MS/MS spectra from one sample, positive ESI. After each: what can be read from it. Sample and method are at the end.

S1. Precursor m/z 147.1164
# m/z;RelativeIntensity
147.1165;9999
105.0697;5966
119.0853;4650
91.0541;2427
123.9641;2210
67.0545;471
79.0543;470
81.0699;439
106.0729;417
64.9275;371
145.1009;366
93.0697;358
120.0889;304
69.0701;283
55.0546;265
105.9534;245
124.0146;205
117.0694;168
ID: The ion is C11H15+. Estimated probability 1.00. Observed at 5.1 min.
Annotated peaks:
- 55.0546 = C4H7+ (C7H8 lost)
- 67.0545 = C5H7+ (C6H8 lost)
- 69.0701 = C5H9+ (C6H6 lost)
- 79.0543 = C6H7+ (C5H8 lost)
- 81.0699 = C6H9+ (C5H6 lost)
- 91.0541 = C7H7+ (C4H8 lost)
- 93.0697 = C7H9+ (C4H6 lost)
- 105.0697 = C8H9+ (C3H6 lost)
- 119.0853 = C9H11+ (C2H4 lost)
- 147.1165 = C11H15+ (precursor)

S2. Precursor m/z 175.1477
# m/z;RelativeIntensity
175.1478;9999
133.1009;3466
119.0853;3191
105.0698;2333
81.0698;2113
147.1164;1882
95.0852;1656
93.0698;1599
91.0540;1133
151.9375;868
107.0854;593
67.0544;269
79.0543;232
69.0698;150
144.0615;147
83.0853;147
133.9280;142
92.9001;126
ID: The ion is C13H19+. Estimated probability 1.00. Observed at 5.2 min.
Annotated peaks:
- 67.0544 = C5H7+
- 69.0698 = C5H9+
- 79.0543 = C6H7+ (C7H12 lost)
- 81.0698 = C6H9+ (C7H10 lost)
- 83.0853 = C6H11+ (C7H8 lost)
- 91.0540 = C7H7+ (C6H12 lost)
- 93.0698 = C7H9+ (C6H10 lost)
- 95.0852 = C7H11+ (C6H8 lost)
- 105.0698 = C8H9+ (C5H10 lost)
- 107.0854 = C8H11+ (C5H8 lost)
- 119.0853 = C9H11+ (C4H8 lost)
- 133.1009 = C10H13+ (C3H6 lost)
- 147.1164 = C11H15+ (C2H4 lost)
- 175.1478 = C13H19+ (precursor)

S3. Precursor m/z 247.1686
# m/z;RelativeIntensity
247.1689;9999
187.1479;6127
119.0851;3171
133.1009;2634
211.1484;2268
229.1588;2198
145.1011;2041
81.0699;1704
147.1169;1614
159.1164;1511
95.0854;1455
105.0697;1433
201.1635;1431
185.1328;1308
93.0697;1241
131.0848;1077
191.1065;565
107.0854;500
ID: The ion is C16H23O2+. Estimated probability 1.00. Observed at 5.2 min.
Annotated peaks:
- 81.0699 = C6H9+
- 93.0697 = C7H9+
- 95.0854 = C7H11+
- 105.0697 = C8H9+
- 107.0854 = C8H11+
- 119.0851 = C9H11+
- 131.0848 = C10H11+
- 133.1009 = C10H13+
- 145.1011 = C11H13+
- 147.1169 = C11H15+
- 159.1164 = C12H15+ (C4H8O2 lost)
- 185.1328 = C14H17+ (C2H6O2 lost)
- 187.1479 = C14H19+ (C2H4O2 lost)
- 191.1065 = C12H15O2+ (C4H8 lost)
- 201.1635 = C15H21+ (CH2O2 lost)
- 211.1484 = C16H19+ (2 H2O lost)
- 229.1588 = C16H21O+ (H2O lost)
- 247.1689 = C16H23O2+ (precursor)

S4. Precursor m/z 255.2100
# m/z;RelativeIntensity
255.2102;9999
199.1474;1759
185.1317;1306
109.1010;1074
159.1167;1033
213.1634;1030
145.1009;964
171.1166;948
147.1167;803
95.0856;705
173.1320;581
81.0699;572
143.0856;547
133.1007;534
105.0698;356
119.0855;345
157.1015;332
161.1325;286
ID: The ion is C19H27+. Possibly formed in the source. Estimated probability 0.96. Observed at 5.1 min.
Annotated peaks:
- 81.0699 = C6H9+
- 95.0856 = C7H11+
- 105.0698 = C8H9+
- 109.1010 = C8H13+
- 119.0855 = C9H11+
- 133.1007 = C10H13+
- 143.0856 = C11H11+
- 145.1009 = C11H13+
- 147.1167 = C11H15+
- 157.1015 = C12H13+ (C7H14 lost)
- 159.1167 = C12H15+ (C7H12 lost)
- 161.1325 = C12H17+ (C7H10 lost)
- 171.1166 = C13H15+ (C6H12 lost)
- 173.1320 = C13H17+ (C6H10 lost)
- 185.1317 = C14H17+ (C5H10 lost)
- 199.1474 = C15H19+ (C4H8 lost)
- 213.1634 = C16H21+ (C3H6 lost)
- 255.2102 = C19H27+ (precursor)

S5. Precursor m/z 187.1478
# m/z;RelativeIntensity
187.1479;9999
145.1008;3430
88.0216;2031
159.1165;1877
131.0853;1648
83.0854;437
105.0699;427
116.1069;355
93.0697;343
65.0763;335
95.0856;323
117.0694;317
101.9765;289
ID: The ion is C14H19+. Estimated probability 1.00. Observed at 5.7 min.
Annotated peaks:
- 83.0854 = C6H11+
- 93.0697 = C7H9+ (C7H10 lost)
- 95.0856 = C7H11+ (C7H8 lost)
- 105.0699 = C8H9+ (C6H10 lost)
- 117.0694 = C9H9+ (C5H10 lost)
- 131.0853 = C10H11+ (C4H8 lost)
- 145.1008 = C11H13+ (C3H6 lost)
- 159.1165 = C12H15+ (C2H4 lost)
- 187.1479 = C14H19+ (precursor)

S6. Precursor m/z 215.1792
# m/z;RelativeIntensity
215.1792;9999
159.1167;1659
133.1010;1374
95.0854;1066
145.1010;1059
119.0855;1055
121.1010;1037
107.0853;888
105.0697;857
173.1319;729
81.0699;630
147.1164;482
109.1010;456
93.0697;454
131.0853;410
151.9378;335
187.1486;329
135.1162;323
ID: The ion is C16H23+. Estimated probability 1.00. Observed at 5.7 min.
Annotated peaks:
- 81.0699 = C6H9+
- 93.0697 = C7H9+
- 95.0854 = C7H11+
- 105.0697 = C8H9+
- 107.0853 = C8H11+
- 109.1010 = C8H13+
- 119.0855 = C9H11+ (C7H12 lost)
- 121.1010 = C9H13+ (C7H10 lost)
- 131.0853 = C10H11+ (C6H12 lost)
- 133.1010 = C10H13+ (C6H10 lost)
- 135.1162 = C10H15+ (C6H8 lost)
- 145.1010 = C11H13+ (C5H10 lost)
- 147.1164 = C11H15+ (C5H8 lost)
- 159.1167 = C12H15+ (C4H8 lost)
- 173.1319 = C13H17+ (C3H6 lost)
- 187.1486 = C14H19+ (C2H4 lost)
- 215.1792 = C16H23+ (precursor)

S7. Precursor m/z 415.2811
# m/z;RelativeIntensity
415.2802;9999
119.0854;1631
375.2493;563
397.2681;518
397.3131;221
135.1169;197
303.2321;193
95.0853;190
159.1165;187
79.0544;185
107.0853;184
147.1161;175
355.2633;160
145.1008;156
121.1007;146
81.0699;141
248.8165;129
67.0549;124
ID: Ion C24H40NaO4+, likely [M+Na]+ of C24H40O4; structure open. Estimated probability 0.94. Observed at 5.3 min.
Structure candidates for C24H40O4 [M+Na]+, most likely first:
- 3-keto Petromyzonol, CC(CCCO)C1CCC2C3C(O)CC4CC(=O)CCC4(C)C3CC(O)C12C: 0.06
- Deoxycholic acid, CC(CCC(=O)O)C1CCC2C3CCC4CC(O)CCC4(C)C3CC(O)C12C: 0.05
- CC(CCC(=O)O)C1CCC2C3CCC4CC(O)CCC4(C)C3C(O)CC12C: 0.03
- none of these: 0.86
Annotated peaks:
- 67.0549 = C5H7+
- 79.0544 = C6H7+
- 81.0699 = C6H9+
- 95.0853 = C7H11+
- 107.0853 = C8H11+
- 119.0854 = C9H11+
- 121.1007 = C9H13+
- 135.1169 = C10H15+
- 145.1008 = C11H13+
- 147.1161 = C11H15+
- 159.1165 = C12H15+
- 303.2321 = C20H31O2+
- 355.2633 = C24H35O2+ (H5NaO2 lost)
- 375.2493 = C21H36NaO4+ (C3H4 lost)
- 415.2802 = C24H40NaO4+ (precursor)

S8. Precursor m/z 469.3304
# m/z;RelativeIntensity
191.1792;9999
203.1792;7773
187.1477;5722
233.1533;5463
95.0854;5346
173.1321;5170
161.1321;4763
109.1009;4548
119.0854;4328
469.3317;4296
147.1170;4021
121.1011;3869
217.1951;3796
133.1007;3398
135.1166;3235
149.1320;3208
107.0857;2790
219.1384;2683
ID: The ion is C30H45O4+. Class: Prenol lipids. Estimated probability 1.00. Observed at 5.5 min.
Annotated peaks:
- 95.0854 = C7H11+
- 107.0857 = C8H11+
- 109.1009 = C8H13+
- 119.0854 = C9H11+
- 121.1011 = C9H13+
- 133.1007 = C10H13+
- 135.1166 = C10H15+
- 147.1170 = C11H15+
- 149.1320 = C11H17+
- 161.1321 = C12H17+
- 173.1321 = C13H17+
- 187.1477 = C14H19+
- 191.1792 = C14H23+
- 203.1792 = C15H23+
- 217.1951 = C16H25+
- 219.1384 = C14H19O2+
- 233.1533 = C15H21O2+
- 469.3317 = C30H45O4+ (precursor)

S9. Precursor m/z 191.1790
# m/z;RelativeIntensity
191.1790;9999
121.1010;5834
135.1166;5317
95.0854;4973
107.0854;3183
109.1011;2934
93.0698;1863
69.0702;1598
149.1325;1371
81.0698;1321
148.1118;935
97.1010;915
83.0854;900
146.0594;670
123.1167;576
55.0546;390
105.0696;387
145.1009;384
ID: The ion is C14H23+. Estimated probability 1.00. Observed at 5.4 min.
Annotated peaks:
- 55.0546 = C4H7+
- 69.0702 = C5H9+
- 81.0698 = C6H9+
- 83.0854 = C6H11+
- 93.0698 = C7H9+ (C7H14 lost)
- 95.0854 = C7H11+ (C7H12 lost)
- 97.1010 = C7H13+ (C7H10 lost)
- 105.0696 = C8H9+ (C6H14 lost)
- 107.0854 = C8H11+ (C6H12 lost)
- 109.1011 = C8H13+ (C6H10 lost)
- 121.1010 = C9H13+ (C5H10 lost)
- 123.1167 = C9H15+ (C5H8 lost)
- 135.1166 = C10H15+ (C4H8 lost)
- 149.1325 = C11H17+ (C3H6 lost)
- 191.1790 = C14H23+ (precursor)

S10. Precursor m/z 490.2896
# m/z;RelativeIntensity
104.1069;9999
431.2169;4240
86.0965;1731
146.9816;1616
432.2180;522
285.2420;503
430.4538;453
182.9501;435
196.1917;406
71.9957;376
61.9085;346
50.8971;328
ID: [M+Na]+ of LPC 14:0, C22H46NO7P; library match, given at the level the spectrum supports. Class: lysophosphatidylcholine. Observed at 5.6 min.
Annotated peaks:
- 86.0965 = C5H12N+
- 104.1069 = C5H14NO+
- 146.9816 = C2H5NaO4P+
- 285.2420 = C17H33O3+
- 431.2169 = C19H37NaO7P+ (C3H9N lost)

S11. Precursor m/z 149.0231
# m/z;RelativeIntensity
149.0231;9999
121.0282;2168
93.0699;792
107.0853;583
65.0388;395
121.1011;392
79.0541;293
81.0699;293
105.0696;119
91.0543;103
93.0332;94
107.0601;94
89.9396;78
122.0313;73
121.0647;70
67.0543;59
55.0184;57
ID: The ion is C8H5O3+. Estimated probability 1.00. Observed at 5.0 min.
Annotated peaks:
- 65.0388 = C5H5+ (C3O3 lost)
- 93.0332 = C6H5O+ (C2O2 lost)
- 121.0282 = C7H5O2+ (CO lost)
- 149.0231 = C8H5O3+ (precursor)

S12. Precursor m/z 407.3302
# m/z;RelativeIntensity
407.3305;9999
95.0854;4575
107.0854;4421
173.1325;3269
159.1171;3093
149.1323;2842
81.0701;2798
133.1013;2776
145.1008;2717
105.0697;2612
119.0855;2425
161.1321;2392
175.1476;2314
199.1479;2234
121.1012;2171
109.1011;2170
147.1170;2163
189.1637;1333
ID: The ion is C29H43O+. Class: Prenol lipids. Estimated probability 0.94. Observed at 5.4 min.
Annotated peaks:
- 81.0701 = C6H9+
- 95.0854 = C7H11+
- 105.0697 = C8H9+
- 107.0854 = C8H11+
- 109.1011 = C8H13+
- 119.0855 = C9H11+
- 121.1012 = C9H13+
- 133.1013 = C10H13+
- 145.1008 = C11H13+
- 147.1170 = C11H15+
- 149.1323 = C11H17+
- 159.1171 = C12H15+
- 161.1321 = C12H17+
- 173.1325 = C13H17+
- 175.1476 = C13H19+
- 189.1637 = C14H21+
- 199.1479 = C15H19+
- 407.3305 = C29H43O+ (precursor)

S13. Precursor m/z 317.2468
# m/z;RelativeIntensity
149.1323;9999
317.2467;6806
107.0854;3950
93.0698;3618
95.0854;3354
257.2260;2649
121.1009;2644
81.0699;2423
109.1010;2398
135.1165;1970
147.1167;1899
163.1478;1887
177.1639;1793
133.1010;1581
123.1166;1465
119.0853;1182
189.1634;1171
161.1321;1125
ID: The ion is C21H33O2+. Estimated probability 1.00. Observed at 5.3 min.
Annotated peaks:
- 81.0699 = C6H9+
- 93.0698 = C7H9+
- 95.0854 = C7H11+
- 107.0854 = C8H11+
- 109.1010 = C8H13+
- 119.0853 = C9H11+
- 121.1009 = C9H13+
- 123.1166 = C9H15+
- 133.1010 = C10H13+
- 135.1165 = C10H15+
- 147.1167 = C11H15+
- 149.1323 = C11H17+
- 161.1321 = C12H17+
- 163.1478 = C12H19+
- 177.1639 = C13H21+
- 189.1634 = C14H21+
- 257.2260 = C19H29+ (C2H4O2 lost)
- 317.2467 = C21H33O2+ (precursor)

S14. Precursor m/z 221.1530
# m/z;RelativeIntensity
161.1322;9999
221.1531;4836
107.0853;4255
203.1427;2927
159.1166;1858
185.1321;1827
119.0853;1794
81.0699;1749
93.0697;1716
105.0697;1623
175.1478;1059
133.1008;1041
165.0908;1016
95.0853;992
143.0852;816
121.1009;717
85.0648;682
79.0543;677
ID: Ion C14H21O2+, likely [M+H]+ of C14H20O2; structure open. Estimated probability 0.86. Observed at 5.1 min.
Annotated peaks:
- 79.0543 = C6H7+
- 81.0699 = C6H9+
- 85.0648 = C5H9O+
- 93.0697 = C7H9+
- 95.0853 = C7H11+
- 105.0697 = C8H9+
- 107.0853 = C8H11+
- 119.0853 = C9H11+
- 121.1009 = C9H13+
- 133.1008 = C10H13+ (C4H8O2 lost)
- 143.0852 = C11H11+ (C3H10O2 lost)
- 159.1166 = C12H15+ (C2H6O2 lost)
- 161.1322 = C12H17+ (C2H4O2 lost)
- 165.0908 = C10H13O2+ (C4H8 lost)
- 175.1478 = C13H19+ (CH2O2 lost)
- 185.1321 = C14H17+ (2 H2O lost)
- 203.1427 = C14H19O+ (H2O lost)
- 221.1531 = C14H21O2+ (precursor)

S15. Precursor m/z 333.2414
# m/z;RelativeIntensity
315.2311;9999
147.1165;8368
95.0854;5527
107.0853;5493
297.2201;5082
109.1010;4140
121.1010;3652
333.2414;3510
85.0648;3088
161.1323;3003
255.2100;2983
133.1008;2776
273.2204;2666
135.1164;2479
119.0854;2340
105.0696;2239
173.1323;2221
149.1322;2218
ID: Ion C21H33O3+, likely [M+H]+ of C21H32O3; structure open. Estimated probability 0.87. Observed at 5.0 min.
Structure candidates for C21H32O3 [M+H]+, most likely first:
- Alfaxalone, CC(=O)C1CCC2C3CCC4CC(O)CCC4(C)C3C(=O)CC12C: 0.24
- CC(=O)C1CCC2C3CCC4CCC(O)CC4(C)C3C(=O)CC12C: 0.06
- CC(=O)C1CCC2C3CCC4CCCC(O)C4(C)C3C(=O)CC12C: 0.05
- CC(=O)C1CCC2C3CCC4CC(O)C(=O)CC4(C)C3CCC12C: 0.05
- CC(=O)C1CCC2(C)C(CCC3C4CCC(=O)OC4(C)CCC32)C1 (in silico): 0.03
- none of these: 0.57
Annotated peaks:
- 85.0648 = C5H9O+
- 95.0854 = C7H11+
- 105.0696 = C8H9+
- 107.0853 = C8H11+
- 109.1010 = C8H13+
- 119.0854 = C9H11+
- 121.1010 = C9H13+
- 133.1008 = C10H13+
- 135.1164 = C10H15+
- 147.1165 = C11H15+
- 149.1322 = C11H17+
- 161.1323 = C12H17+
- 173.1323 = C13H17+
- 255.2100 = C19H27+ (C2H6O3 lost)
- 273.2204 = C19H29O+ (C2H4O2 lost)
- 297.2201 = C21H29O+ (2 H2O lost)
- 315.2311 = C21H31O2+ (H2O lost)
- 333.2414 = C21H33O3+ (precursor)

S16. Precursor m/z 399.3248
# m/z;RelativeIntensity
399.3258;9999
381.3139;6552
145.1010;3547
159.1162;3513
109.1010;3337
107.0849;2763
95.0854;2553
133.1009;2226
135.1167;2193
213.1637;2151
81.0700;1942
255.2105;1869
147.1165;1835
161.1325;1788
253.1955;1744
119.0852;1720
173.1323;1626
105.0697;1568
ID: The ion is C27H43O2+. Class: Steroids and steroid derivatives. Estimated probability 1.00. Observed at 5.0 min.
Annotated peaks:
- 81.0700 = C6H9+
- 95.0854 = C7H11+
- 105.0697 = C8H9+
- 107.0849 = C8H11+
- 109.1010 = C8H13+
- 119.0852 = C9H11+
- 133.1009 = C10H13+
- 135.1167 = C10H15+
- 145.1010 = C11H13+
- 147.1165 = C11H15+
- 159.1162 = C12H15+
- 161.1325 = C12H17+
- 173.1323 = C13H17+
- 213.1637 = C16H21+
- 253.1955 = C19H25+
- 255.2105 = C19H27+
- 381.3139 = C27H41O+ (H2O lost)
- 399.3258 = C27H43O2+ (precursor)

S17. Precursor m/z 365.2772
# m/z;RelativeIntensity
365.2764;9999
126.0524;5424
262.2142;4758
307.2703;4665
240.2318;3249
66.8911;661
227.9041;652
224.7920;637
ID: [M+Na]+ of C19H38N2O3: Lauramidopropyl betaine, CCCCCCCCCCCC(=O)NCCC[N+](C)(C)CC(=O)[O-], or an isomer much like it. Class: Carboxylic acids and derivatives. Estimated probability 0.94. Observed at 4.9 min.
Structure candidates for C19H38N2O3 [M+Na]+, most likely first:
- Lauramidopropyl betaine, CCCCCCCCCCCC(=O)NCCC[N+](C)(C)CC(=O)[O-]: 0.94
- none of these: 0.06
Annotated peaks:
- 126.0524 = C4H9NNaO2+
- 240.2318 = C15H30NO+
- 262.2142 = C15H29NNaO+
- 307.2703 = C17H36N2NaO+ (C2H2O2 lost)
- 365.2764 = C19H38N2NaO3+ (precursor)

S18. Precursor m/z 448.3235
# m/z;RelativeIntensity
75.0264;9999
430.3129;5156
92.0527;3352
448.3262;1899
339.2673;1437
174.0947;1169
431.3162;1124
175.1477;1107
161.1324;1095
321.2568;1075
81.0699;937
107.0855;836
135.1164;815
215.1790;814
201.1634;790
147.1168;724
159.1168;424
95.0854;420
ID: Level 3: related to the [M+H-H2O]+ ion of Met-HDCA, CSCCC(NC(=O)CCC(C)C1CCC2C3CC(O)C4CC(O)CCC4(C)C3CCC12C)C(=O)O, with -C2H2O2 (-58.0055 Da). That gives C27H46NO2S+. The formula is firmer than the structure. Observed at 5.3 min.
Annotated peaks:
- 75.0264 = C3H7S+
- 81.0699 = C6H9+
- 92.0527 = C3H10NS+
- 95.0854 = C7H11+
- 107.0855 = C8H11+
- 135.1164 = C10H15+
- 147.1168 = C11H15+
- 159.1168 = C12H15+
- 161.1324 = C12H17+
- 174.0947 = C8H16NOS+
- 175.1477 = C13H19+
- 201.1634 = C15H21+
- 215.1790 = C16H23+
- 321.2568 = C24H33+
- 339.2673 = C24H35O+
- 430.3129 = C27H44NOS+ (H2O lost)
- 448.3262 = C27H46NO2S+ (precursor)

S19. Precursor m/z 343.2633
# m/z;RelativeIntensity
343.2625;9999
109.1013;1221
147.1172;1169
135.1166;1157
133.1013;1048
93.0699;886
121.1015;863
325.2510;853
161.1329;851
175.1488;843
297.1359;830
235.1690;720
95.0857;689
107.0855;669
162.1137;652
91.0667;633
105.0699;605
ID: The ion is C23H35O2+. Estimated probability 0.98. Observed at 5.4 min.
Annotated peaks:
- 93.0699 = C7H9+
- 95.0857 = C7H11+
- 105.0699 = C8H9+
- 107.0855 = C8H11+
- 109.1013 = C8H13+
- 121.1015 = C9H13+
- 133.1013 = C10H13+
- 135.1166 = C10H15+
- 147.1172 = C11H15+
- 161.1329 = C12H17+
- 175.1488 = C13H19+
- 235.1690 = C15H23O2+
- 325.2510 = C23H33O+ (H2O lost)
- 343.2625 = C23H35O2+ (precursor)

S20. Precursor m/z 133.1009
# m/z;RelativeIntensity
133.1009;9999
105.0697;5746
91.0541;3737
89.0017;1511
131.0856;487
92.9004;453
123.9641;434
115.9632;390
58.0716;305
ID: The ion is C10H13+. Estimated probability 1.00. Observed at 5.3 min.
Annotated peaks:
- 91.0541 = C7H7+ (C3H6 lost)
- 105.0697 = C8H9+ (C2H4 lost)
- 133.1009 = C10H13+ (precursor)

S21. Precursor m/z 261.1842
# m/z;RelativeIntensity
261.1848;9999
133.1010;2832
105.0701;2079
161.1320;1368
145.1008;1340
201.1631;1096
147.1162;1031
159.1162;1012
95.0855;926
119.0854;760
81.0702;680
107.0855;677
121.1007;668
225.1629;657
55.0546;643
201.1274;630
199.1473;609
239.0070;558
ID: The ion is C17H25O2+. Estimated probability 0.99. Observed at 5.3 min.
Annotated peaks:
- 55.0546 = C4H7+
- 81.0702 = C6H9+
- 95.0855 = C7H11+
- 105.0701 = C8H9+
- 107.0855 = C8H11+
- 119.0854 = C9H11+
- 121.1007 = C9H13+
- 133.1010 = C10H13+
- 145.1008 = C11H13+
- 147.1162 = C11H15+
- 159.1162 = C12H15+
- 161.1320 = C12H17+
- 199.1473 = C15H19+ (C2H6O2 lost)
- 201.1274 = C14H17O+ (C3H8O lost)
- 201.1631 = C15H21+ (C2H4O2 lost)
- 225.1629 = C17H21+ (2 H2O lost)
- 261.1848 = C17H25O2+ (precursor)

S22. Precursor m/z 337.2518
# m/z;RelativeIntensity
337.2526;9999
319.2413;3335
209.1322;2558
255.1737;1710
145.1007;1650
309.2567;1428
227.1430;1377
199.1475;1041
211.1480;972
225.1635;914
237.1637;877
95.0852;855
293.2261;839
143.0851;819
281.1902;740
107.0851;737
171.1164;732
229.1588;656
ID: The ion is C24H33O+. Estimated probability 0.90. Observed at 5.4 min.
Annotated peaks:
- 95.0852 = C7H11+
- 107.0851 = C8H11+
- 143.0851 = C11H11+
- 145.1007 = C11H13+
- 171.1164 = C13H15+
- 199.1475 = C15H19+
- 209.1322 = C16H17+
- 211.1480 = C16H19+
- 225.1635 = C17H21+
- 227.1430 = C16H19O+
- 229.1588 = C16H21O+
- 237.1637 = C18H21+
- 255.1737 = C18H23O+ (C6H10 lost)
- 281.1902 = C20H25O+ (C4H8 lost)
- 293.2261 = C22H29+ (C2H4O lost)
- 309.2567 = C23H33+ (CO lost)
- 319.2413 = C24H31+ (H2O lost)
- 337.2526 = C24H33O+ (precursor)

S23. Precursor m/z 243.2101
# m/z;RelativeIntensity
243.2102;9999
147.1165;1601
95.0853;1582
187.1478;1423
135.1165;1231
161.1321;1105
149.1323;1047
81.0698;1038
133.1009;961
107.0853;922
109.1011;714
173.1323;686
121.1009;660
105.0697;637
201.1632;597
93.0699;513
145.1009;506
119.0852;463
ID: The ion is C18H27+. Estimated probability 1.00. Observed at 5.1 min.
Annotated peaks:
- 81.0698 = C6H9+
- 93.0699 = C7H9+
- 95.0853 = C7H11+
- 105.0697 = C8H9+
- 107.0853 = C8H11+
- 109.1011 = C8H13+
- 119.0852 = C9H11+
- 121.1009 = C9H13+
- 133.1009 = C10H13+
- 135.1165 = C10H15+
- 145.1009 = C11H13+ (C7H14 lost)
- 147.1165 = C11H15+ (C7H12 lost)
- 149.1323 = C11H17+ (C7H10 lost)
- 161.1321 = C12H17+ (C6H10 lost)
- 173.1323 = C13H17+ (C5H10 lost)
- 187.1478 = C14H19+ (C4H8 lost)
- 201.1632 = C15H21+ (C3H6 lost)
- 243.2102 = C18H27+ (precursor)

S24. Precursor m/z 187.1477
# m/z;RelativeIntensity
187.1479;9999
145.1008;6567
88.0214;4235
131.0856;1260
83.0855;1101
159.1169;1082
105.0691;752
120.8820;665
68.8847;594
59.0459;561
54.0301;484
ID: The ion is C14H19+. Estimated probability 1.00. Observed at 5.0 min.
Annotated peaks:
- 83.0855 = C6H11+
- 105.0691 = C8H9+ (C6H10 lost)
- 131.0856 = C10H11+ (C4H8 lost)
- 145.1008 = C11H13+ (C3H6 lost)
- 159.1169 = C12H15+ (C2H4 lost)
- 187.1479 = C14H19+ (precursor)

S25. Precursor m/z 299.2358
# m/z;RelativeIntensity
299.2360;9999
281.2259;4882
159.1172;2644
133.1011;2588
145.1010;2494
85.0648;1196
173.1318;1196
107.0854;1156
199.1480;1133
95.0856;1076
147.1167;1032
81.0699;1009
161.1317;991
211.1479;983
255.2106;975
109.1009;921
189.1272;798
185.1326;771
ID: The ion is C21H31O+. Class: Steroids and steroid derivatives. Estimated probability 1.00. Observed at 5.3 min.
Annotated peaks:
- 81.0699 = C6H9+
- 85.0648 = C5H9O+
- 95.0856 = C7H11+
- 107.0854 = C8H11+
- 109.1009 = C8H13+
- 133.1011 = C10H13+
- 145.1010 = C11H13+
- 147.1167 = C11H15+
- 159.1172 = C12H15+
- 161.1317 = C12H17+
- 173.1318 = C13H17+
- 185.1326 = C14H17+
- 189.1272 = C13H17O+
- 199.1480 = C15H19+
- 211.1479 = C16H19+ (C5H12O lost)
- 255.2106 = C19H27+ (C2H4O lost)
- 281.2259 = C21H29+ (H2O lost)
- 299.2360 = C21H31O+ (precursor)

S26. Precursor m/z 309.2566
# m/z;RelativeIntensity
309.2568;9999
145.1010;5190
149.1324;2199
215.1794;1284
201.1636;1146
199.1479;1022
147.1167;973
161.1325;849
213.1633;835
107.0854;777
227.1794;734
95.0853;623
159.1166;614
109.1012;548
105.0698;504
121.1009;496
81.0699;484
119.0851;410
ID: The ion is C23H33+. Possibly formed in the source. Estimated probability 0.95. Observed at 5.4 min.
Annotated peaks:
- 81.0699 = C6H9+
- 95.0853 = C7H11+
- 105.0698 = C8H9+
- 107.0854 = C8H11+
- 109.1012 = C8H13+
- 119.0851 = C9H11+
- 121.1009 = C9H13+
- 145.1010 = C11H13+
- 147.1167 = C11H15+
- 149.1324 = C11H17+
- 159.1166 = C12H15+
- 161.1325 = C12H17+
- 199.1479 = C15H19+
- 201.1636 = C15H21+
- 213.1633 = C16H21+ (C7H12 lost)
- 215.1794 = C16H23+ (C7H10 lost)
- 227.1794 = C17H23+ (C6H10 lost)
- 309.2568 = C23H33+ (precursor)

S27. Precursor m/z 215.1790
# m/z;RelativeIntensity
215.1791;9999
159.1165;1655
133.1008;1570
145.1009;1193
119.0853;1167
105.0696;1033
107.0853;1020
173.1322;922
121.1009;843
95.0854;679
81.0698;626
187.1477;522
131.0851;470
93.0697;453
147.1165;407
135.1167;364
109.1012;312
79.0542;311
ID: The ion is C16H23+. Estimated probability 1.00. Observed at 5.1 min.
Annotated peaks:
- 79.0542 = C6H7+
- 81.0698 = C6H9+
- 93.0697 = C7H9+
- 95.0854 = C7H11+
- 105.0696 = C8H9+
- 107.0853 = C8H11+
- 109.1012 = C8H13+
- 119.0853 = C9H11+ (C7H12 lost)
- 121.1009 = C9H13+ (C7H10 lost)
- 131.0851 = C10H11+ (C6H12 lost)
- 133.1008 = C10H13+ (C6H10 lost)
- 135.1167 = C10H15+ (C6H8 lost)
- 145.1009 = C11H13+ (C5H10 lost)
- 147.1165 = C11H15+ (C5H8 lost)
- 159.1165 = C12H15+ (C4H8 lost)
- 173.1322 = C13H17+ (C3H6 lost)
- 187.1477 = C14H19+ (C2H4 lost)
- 215.1791 = C16H23+ (precursor)

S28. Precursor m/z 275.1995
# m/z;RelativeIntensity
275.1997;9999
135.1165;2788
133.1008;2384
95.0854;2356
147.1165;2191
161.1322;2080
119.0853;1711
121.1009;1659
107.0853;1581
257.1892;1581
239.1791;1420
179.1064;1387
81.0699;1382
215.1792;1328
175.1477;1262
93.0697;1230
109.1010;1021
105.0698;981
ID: The ion is C18H27O2+. Estimated probability 1.00. Observed at 5.1 min.
Annotated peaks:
- 81.0699 = C6H9+
- 93.0697 = C7H9+
- 95.0854 = C7H11+
- 105.0698 = C8H9+
- 107.0853 = C8H11+
- 109.1010 = C8H13+
- 119.0853 = C9H11+
- 121.1009 = C9H13+
- 133.1008 = C10H13+
- 135.1165 = C10H15+
- 147.1165 = C11H15+
- 161.1322 = C12H17+
- 175.1477 = C13H19+
- 179.1064 = C11H15O2+ (C7H12 lost)
- 215.1792 = C16H23+ (C2H4O2 lost)
- 239.1791 = C18H23+ (2 H2O lost)
- 257.1892 = C18H25O+ (H2O lost)
- 275.1997 = C18H27O2+ (precursor)

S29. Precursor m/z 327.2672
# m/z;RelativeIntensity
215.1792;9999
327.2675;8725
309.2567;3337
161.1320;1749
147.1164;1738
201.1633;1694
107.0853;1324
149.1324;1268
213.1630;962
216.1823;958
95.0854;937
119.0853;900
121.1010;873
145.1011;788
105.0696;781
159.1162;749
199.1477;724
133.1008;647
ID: The ion is C23H35O+. Class: Steroids and steroid derivatives. Estimated probability 1.00. Observed at 5.1 min.
Annotated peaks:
- 95.0854 = C7H11+
- 105.0696 = C8H9+
- 107.0853 = C8H11+
- 119.0853 = C9H11+
- 121.1010 = C9H13+
- 133.1008 = C10H13+
- 145.1011 = C11H13+
- 147.1164 = C11H15+
- 149.1324 = C11H17+
- 159.1162 = C12H15+
- 161.1320 = C12H17+
- 199.1477 = C15H19+
- 201.1633 = C15H21+
- 213.1630 = C16H21+
- 215.1792 = C16H23+
- 309.2567 = C23H33+ (H2O lost)
- 327.2675 = C23H35O+ (precursor)

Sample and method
Source: Rattus norvegicus
Instrument: Q Exactive
Extract: 50% MeOH
Material: cecum
Setting: site MI
Method: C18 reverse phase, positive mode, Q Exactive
Dataset: CMI - SEED - Cecum Metabolomics
